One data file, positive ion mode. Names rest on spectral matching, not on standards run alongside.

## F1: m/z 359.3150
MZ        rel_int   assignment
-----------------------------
41.0384   12        C3H5+
43.0535   35        C3H7+
55.0537   16        C4H7+
57.0328   9         C3H5O+
57.0696   100       C4H9+
58.0720   4
67.0537   17        C5H7+
69.0698   10        C5H9+
71.0848   38        C5H11+
81.0697   24        C6H9+
85.1007   6         C6H13+
95.0848   34        C7H11+
97.1003   4         C7H13+
109.1020  10        C8H13+
Call: Likely formula C21H42O4 ([M+H]+, ion C21H43O4+). Class: Glycerolipids. Observed at 812 s.

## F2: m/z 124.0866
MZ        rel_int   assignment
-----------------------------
42.0335   100       C2H4N+ (loss of C4H6N2)
66.0332   12        C4H4N+ (loss of C2H6N2)
83.0602   81        C4H7N2+ (loss of C2H3N)
107.0597  24        C6H7N2+ (loss of NH3)
124.0867  96        C6H10N3+ precursor
Call: Ion formula C6H10N3+; adduct and structure open. Observed at 813 s.

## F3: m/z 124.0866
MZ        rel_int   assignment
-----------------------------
42.0333   100       C2H4N+ (loss of C4H6N2)
66.0335   6         C4H4N+ (loss of C2H6N2)
83.0602   60        C4H7N2+ (loss of C2H3N)
107.0598  8         C6H7N2+ (loss of NH3)
124.0867  74        C6H10N3+ precursor
Call: Ion formula C6H10N3+; adduct and structure open. Observed at 813 s.

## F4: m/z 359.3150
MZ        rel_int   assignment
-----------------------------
43.0529   8
55.0539   4         C4H7+
57.0696   100       C4H9+
67.0546   17        C5H7+
69.0700   17        C5H9+
71.0487   4         C4H7O+
71.0848   34        C5H11+
75.0441   9         C3H7O2+
81.0690   24        C6H9+
83.0854   12        C6H11+
85.1007   55        C6H13+
95.0845   30        C7H11+
97.1003   14        C7H13+
109.1002  18        C8H13+
111.1156  7
123.1172  5         C9H15+
198.0819  5
341.3050  15        C21H41O3+ (loss of H2O)
Call: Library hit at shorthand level: MG 18:0 | C21H42O4 | [M+H]+. Compound class: monoacylglycerol. Observed at 814 s.

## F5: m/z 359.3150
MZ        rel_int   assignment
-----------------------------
41.0384   20        C3H5+
43.0536   81        C3H7+
55.0539   9         C4H7+
57.0694   100       C4H9+
67.0539   20        C5H7+
69.0699   12        C5H9+
71.0477   6
71.0847   49        C5H11+
81.0689   9         C6H9+
83.0846   7         C6H11+
85.1024   5
93.0702   10        C7H9+
95.0851   37        C7H11+
Call: Likely formula C21H42O4 ([M+H]+, ion C21H43O4+). Class: Glycerolipids. Observed at 814 s.

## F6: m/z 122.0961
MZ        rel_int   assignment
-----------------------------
41.0379   5         C3H5+ (loss of C5H7N)
42.0319   1
53.0382   4         C4H5+ (loss of C4H7N)
65.0384   5         C5H5+ (loss of C3H7N)
66.0460   3
67.0545   1         C5H7+ (loss of C3H5N)
77.0384   3         C6H5+ (loss of C2H7N)
79.0540   16        C6H7+ (loss of C2H5N)
80.0489   1         C5H6N+ (loss of C3H6)
81.0698   12        C6H9+ (loss of C2H3N)
105.0715  1
106.0641  6         C7H8N+ (loss of CH4)
107.0727  8         C7H9N+•
120.0813  3
122.0960  100       C8H12N+ precursor
Call: Ion formula C8H12N+; adduct and structure open. Class: Pyridines and derivatives. Observed at 815 s.

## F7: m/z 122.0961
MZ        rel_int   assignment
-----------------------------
41.0378   31        C3H5+ (loss of C5H7N)
42.0335   25        C2H4N+ (loss of C6H8)
55.0414   7
65.0384   28        C5H5+ (loss of C3H7N)
66.0458   9
67.0405   4
67.0549   5         C5H7+ (loss of C3H5N)
68.0483   5
77.0380   100       C6H5+ (loss of C2H7N)
78.0332   11        C5H4N+ (loss of C3H8)
79.0540   19        C6H7+ (loss of C2H5N)
80.0491   19        C5H6N+ (loss of C3H6)
81.0558   7
93.0567   5
93.0698   12        C7H9+ (loss of CH3N)
106.0640  38        C7H8N+ (loss of CH4)
107.0724  37        C7H9N+•
120.0814  6
122.0945  10
Call: Likely formula C8H11N ([M+H]+, ion C8H12N+). Class: Pyridines and derivatives. Observed at 815 s.
Chance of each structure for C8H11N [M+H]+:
- 2,4,6-Trimethylpyridine, Cc1cc(C)nc(C)c1: 0.28
- 2,3,6-trimethylpyridine, Cc1ccc(C)c(C)n1: 0.06
- 2,3,5-Trimethylpyridine, Cc1cnc(C)c(C)c1: 0.04
- not listed: 0.62

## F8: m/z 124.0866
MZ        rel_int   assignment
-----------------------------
42.0333   81        C2H4N+ (loss of C4H6N2)
66.0333   6         C4H4N+ (loss of C2H6N2)
83.0606   76        C4H7N2+ (loss of C2H3N)
107.0599  14        C6H7N2+ (loss of NH3)
124.0869  100       C6H10N3+ precursor
Call: Ion formula C6H10N3+; adduct and structure open. Observed at 816 s.

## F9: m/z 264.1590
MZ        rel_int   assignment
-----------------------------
55.0540   4
69.0713   5
131.0022  3
137.1320  10        C10H17+
140.0341  100       C6H6NO3+
140.9613  3
154.0490  13        C7H8NO3+
154.8932  3
168.0662  12        C8H10NO3+ (loss of C7H12)
180.0636  13
191.0916  3
Call: Likely formula C15H21NO3 ([M+H]+, ion C15H22NO3+). Observed at 816 s.
Chance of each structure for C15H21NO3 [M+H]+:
- Pyridoxatin, C=CC1CC(C)CC(C)C1c1c(O)ccn(O)c1=O: 0.38
- CC1CCC2C(C1)c1c(ccn(O)c1=O)OC2(C)C: 0.11
- C=C(C)C1CCC(C)CC1c1c(O)ccn(O)c1=O: 0.07
- CC1CC(C)C2c3c(ccn(O)c3=O)OC(C)C2C1 (in silico): 0.05
- not listed: 0.39

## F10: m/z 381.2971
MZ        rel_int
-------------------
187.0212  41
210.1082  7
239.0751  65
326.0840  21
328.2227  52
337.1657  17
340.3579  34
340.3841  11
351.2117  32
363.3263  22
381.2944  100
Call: No confident match or formula. Observed at 816 s.

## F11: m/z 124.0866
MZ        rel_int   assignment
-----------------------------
42.0329   100       C2H4N+ (loss of C4H6N2)
42.0661   3
66.0329   9         C4H4N+ (loss of C2H6N2)
83.0597   50        C4H7N2+ (loss of C2H3N)
107.0590  11
124.0864  67        C6H10N3+ precursor
Call: Ion formula C6H10N3+; adduct and structure open. Observed at 817 s.

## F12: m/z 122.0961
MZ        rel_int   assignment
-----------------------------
41.0377   3         C3H5+ (loss of C5H7N)
53.0379   8         C4H5+ (loss of C4H7N)
66.0451   1
77.0381   5         C6H5+ (loss of C2H7N)
79.0533   21        C6H7+ (loss of C2H5N)
81.0689   9         C6H9+ (loss of C2H3N)
82.0640   1         C5H8N+ (loss of C3H4)
94.0627   1
98.9751   1
105.0688  3         C8H9+ (loss of NH3)
105.1217  1
106.0642  15        C7H8N+ (loss of CH4)
107.0726  10        C7H9N+•
120.0786  7
122.0961  100       C8H12N+ precursor
Call: Ion formula C8H12N+; adduct and structure open. Class: Pyridines and derivatives. Observed at 817 s.

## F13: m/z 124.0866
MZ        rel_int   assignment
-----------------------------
42.0334   100       C2H4N+ (loss of C4H6N2)
66.0331   8         C4H4N+ (loss of C2H6N2)
83.0602   65        C4H7N2+ (loss of C2H3N)
107.0598  17        C6H7N2+ (loss of NH3)
124.0867  96        C6H10N3+ precursor
Call: Ion formula C6H10N3+; adduct and structure open. Observed at 818 s.

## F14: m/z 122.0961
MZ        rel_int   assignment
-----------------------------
41.0258   16
41.0384   59        C3H5+ (loss of C5H7N)
51.0221   28        C4H3+ (loss of C4H9N)
53.0379   71        C4H5+ (loss of C4H7N)
55.0531   4
62.9265   5
65.0384   15        C5H5+ (loss of C3H7N)
67.0517   19
77.0381   100       C6H5+ (loss of C2H7N)
77.9125   8
78.0100   4
78.0318   21
79.0539   100       C6H7+ (loss of C2H5N)
80.0486   6         C5H6N+ (loss of C3H6)
82.0643   15        C5H8N+ (loss of C3H4)
92.0492   42        C6H6N+ (loss of C2H6)
103.0552  12
105.0551  14
106.0646  73        C7H8N+ (loss of CH4)
107.0737  39        C7H9N+•
118.0633  11
120.0800  6
Call: Ion formula C8H12N+; adduct and structure open. Class: Pyridines and derivatives. Observed at 818 s.

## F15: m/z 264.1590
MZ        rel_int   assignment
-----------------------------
67.0543   2         C5H7+
81.0694   3         C6H9+
83.0861   3         C6H11+
97.0999   2
137.1324  4         C10H17+
140.0337  28        C6H6NO3+
140.1268  1
154.0497  16        C7H8NO3+
168.0648  3         C8H10NO3+ (loss of C7H12)
182.0801  2         C9H12NO3+ (loss of C6H10)
246.1472  1         C15H20NO2+ (loss of H2O)
264.1591  100       C15H22NO3+ precursor
Call: Likely formula C15H21NO3 ([M+H]+, ion C15H22NO3+). Observed at 819 s.
Chance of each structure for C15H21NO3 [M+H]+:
- Pyridoxatin, C=CC1CC(C)CC(C)C1c1c(O)ccn(O)c1=O: 0.38
- CC1CCC2C(C1)c1c(ccn(O)c1=O)OC2(C)C: 0.11
- C=C(C)C1CCC(C)CC1c1c(O)ccn(O)c1=O: 0.07
- CC1CC(C)C2c3c(ccn(O)c3=O)OC(C)C2C1 (in silico): 0.05
- not listed: 0.39

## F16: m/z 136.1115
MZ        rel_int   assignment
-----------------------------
55.0525   7
91.0543   8         C7H7+ (loss of C2H7N)
93.0587   11
108.0801  11        C7H10N+ (loss of C2H4)
120.0799  12        C8H10N+ (loss of CH4)
121.0876  100       C8H11N+•
136.1098  40
Call: Ion formula C9H14N+; adduct and structure open. Observed at 820 s.

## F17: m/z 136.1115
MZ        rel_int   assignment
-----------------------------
41.0376   11        C3H5+ (loss of C6H9N)
54.9379   7
55.0537   3
63.0228   8         C5H3+ (loss of C4H11N)
65.0387   31        C5H5+ (loss of C4H9N)
77.0381   34        C6H5+ (loss of C3H9N)
79.0318   16
79.0538   41        C6H7+ (loss of C3H7N)
80.0496   5         C5H6N+ (loss of C4H8)
91.0531   15
94.0643   11        C6H8N+ (loss of C3H6)
106.0640  30        C7H8N+ (loss of C2H6)
118.0639  12
120.0802  24        C8H10N+ (loss of CH4)
121.0889  100       C8H11N+•
121.1210  6
134.0955  18
134.1086  5
Call: Ion formula C9H14N+; adduct and structure open. Observed at 820 s.

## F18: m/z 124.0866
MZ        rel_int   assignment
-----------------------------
42.0329   100       C2H4N+ (loss of C4H6N2)
66.0326   5
83.0599   77        C4H7N2+ (loss of C2H3N)
107.0598  10        C6H7N2+ (loss of NH3)
124.0867  92        C6H10N3+ precursor
Call: Ion formula C6H10N3+; adduct and structure open. Observed at 820 s.

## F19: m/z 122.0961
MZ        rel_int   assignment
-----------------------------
41.0374   7
53.0375   5         C4H5+ (loss of C4H7N)
55.0536   2         C4H7+ (loss of C4H5N)
65.0381   2         C5H5+ (loss of C3H7N)
66.0460   2
77.0367   2
79.0536   21        C6H7+ (loss of C2H5N)
81.0692   7         C6H9+ (loss of C2H3N)
82.0643   2         C5H8N+ (loss of C3H4)
103.0518  1
106.0646  5         C7H8N+ (loss of CH4)
107.0716  4
122.0958  100       C8H12N+ precursor
Call: Ion formula C8H12N+; adduct and structure open. Class: Pyridines and derivatives. Observed at 821 s.

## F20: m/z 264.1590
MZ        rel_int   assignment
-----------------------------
55.0534   8         C4H7+
59.0600   7
80.0493   6         C5H6N+
83.0478   5
128.0325  3
133.0515  5
136.0372  4
137.1302  5
140.0332  100       C6H6NO3+
151.0639  6
154.0493  41        C7H8NO3+
163.0603  9
168.0647  27        C8H10NO3+ (loss of C7H12)
180.0645  9         C9H10NO3+ (loss of C6H12)
194.0826  3
200.1325  5
201.1037  6
202.0679  5
264.1575  4         C15H22NO3+ precursor
Call: Likely formula C15H21NO3 ([M+H]+, ion C15H22NO3+). Observed at 822 s.
Chance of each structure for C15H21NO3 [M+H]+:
- Pyridoxatin, C=CC1CC(C)CC(C)C1c1c(O)ccn(O)c1=O: 0.38
- CC1CCC2C(C1)c1c(ccn(O)c1=O)OC2(C)C: 0.11
- C=C(C)C1CCC(C)CC1c1c(O)ccn(O)c1=O: 0.07
- CC1CC(C)C2c3c(ccn(O)c3=O)OC(C)C2C1 (in silico): 0.05
- not listed: 0.39

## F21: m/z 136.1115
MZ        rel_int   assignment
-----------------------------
121.0884  21        C8H11N+•
134.0964  5
136.1114  100       C9H14N+ precursor
Call: Ion formula C9H14N+; adduct and structure open. Observed at 823 s.

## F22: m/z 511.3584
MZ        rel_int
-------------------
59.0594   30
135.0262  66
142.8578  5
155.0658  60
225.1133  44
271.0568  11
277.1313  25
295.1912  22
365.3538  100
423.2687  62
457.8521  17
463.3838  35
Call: Not annotated. Observed at 823 s.

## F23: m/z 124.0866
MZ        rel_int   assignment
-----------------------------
42.0331   82        C2H4N+ (loss of C4H6N2)
66.0330   12        C4H4N+ (loss of C2H6N2)
83.0598   65        C4H7N2+ (loss of C2H3N)
107.0590  7
124.0866  100       C6H10N3+ precursor
Call: Ion formula C6H10N3+; adduct and structure open. Observed at 824 s.

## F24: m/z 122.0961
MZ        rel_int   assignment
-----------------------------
41.0380   42        C3H5+ (loss of C5H7N)
42.0318   5
51.0217   19
53.0372   25
54.0330   7         C3H4N+ (loss of C5H8)
65.0377   14        C5H5+ (loss of C3H7N)
66.0455   14
77.0380   100       C6H5+ (loss of C2H7N)
78.0335   9         C5H4N+ (loss of C3H8)
79.0537   76        C6H7+ (loss of C2H5N)
80.0483   9
91.0408   7
92.0503   4
93.0563   4
106.0639  82
107.0721  27        C7H9N+•
120.0800  10
Call: Likely formula C8H11N ([M+H]+, ion C8H12N+). Class: Pyridines and derivatives. Observed at 824 s.
Chance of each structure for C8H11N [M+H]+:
- 2,4,6-Trimethylpyridine, Cc1cc(C)nc(C)c1: 0.28
- 2,3,6-trimethylpyridine, Cc1ccc(C)c(C)n1: 0.06
- 2,3,5-Trimethylpyridine, Cc1cnc(C)c(C)c1: 0.04
- not listed: 0.62

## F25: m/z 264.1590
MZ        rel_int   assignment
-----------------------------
80.0612   4
83.0851   9         C6H11+
102.9694  5
136.0393  5         C7H6NO2+
140.0336  100       C6H6NO3+
154.0493  20        C7H8NO3+
168.0658  35        C8H10NO3+ (loss of C7H12)
180.0657  4
182.0797  11
194.0826  4
196.0972  7         C10H14NO3+ (loss of C5H8)
208.0944  6
264.1590  10        C15H22NO3+ precursor
Call: Likely formula C15H21NO3 ([M+H]+, ion C15H22NO3+). Observed at 824 s.
Chance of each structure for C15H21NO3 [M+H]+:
- Pyridoxatin, C=CC1CC(C)CC(C)C1c1c(O)ccn(O)c1=O: 0.38
- CC1CCC2C(C1)c1c(ccn(O)c1=O)OC2(C)C: 0.11
- C=C(C)C1CCC(C)CC1c1c(O)ccn(O)c1=O: 0.07
- CC1CC(C)C2c3c(ccn(O)c3=O)OC(C)C2C1 (in silico): 0.05
- not listed: 0.39

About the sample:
Organism: Aspergillus section Flavi
Mass spectrometer: Agilent Quadrupole Time-of-Flight LC/MS
Preparation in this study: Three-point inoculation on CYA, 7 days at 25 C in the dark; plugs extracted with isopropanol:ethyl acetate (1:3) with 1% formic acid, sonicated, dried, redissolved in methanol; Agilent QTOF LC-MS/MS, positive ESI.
Extract: isopropanol:ethyl acetate (1:3) with 1% formic acid
Time: 7 days
Medium: Czapek yeast agar (CYA)
Material: agar culture plugs
Dataset: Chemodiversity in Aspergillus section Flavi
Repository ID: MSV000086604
